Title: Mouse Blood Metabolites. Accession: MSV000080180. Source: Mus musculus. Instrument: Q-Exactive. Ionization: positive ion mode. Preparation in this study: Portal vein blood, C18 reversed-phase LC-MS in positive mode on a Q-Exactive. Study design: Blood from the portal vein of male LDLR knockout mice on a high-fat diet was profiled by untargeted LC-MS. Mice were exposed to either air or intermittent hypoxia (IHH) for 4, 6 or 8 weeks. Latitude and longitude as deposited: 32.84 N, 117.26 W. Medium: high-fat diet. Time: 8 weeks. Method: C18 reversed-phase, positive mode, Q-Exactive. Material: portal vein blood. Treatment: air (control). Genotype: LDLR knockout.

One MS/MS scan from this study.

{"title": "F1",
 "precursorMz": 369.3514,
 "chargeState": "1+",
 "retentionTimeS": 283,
 "data": [[81.0701, 4009, "C6H9+"], [83.0856, 2925, "C6H11+"], [95.0856, 6294, "C7H11+"], [109.1015, 4221, "C8H13+"], [135.1171, 4021, "C10H15+"], [147.1169, 6445, "C11H15+"], [149.1328, 2539, "C11H17+"], [161.1323, 6377, "C12H17+"], [184.0734, 4404], [369.3519, 10000, "precursor"]]}
Annotation: The ion is best explained as C27H45+.
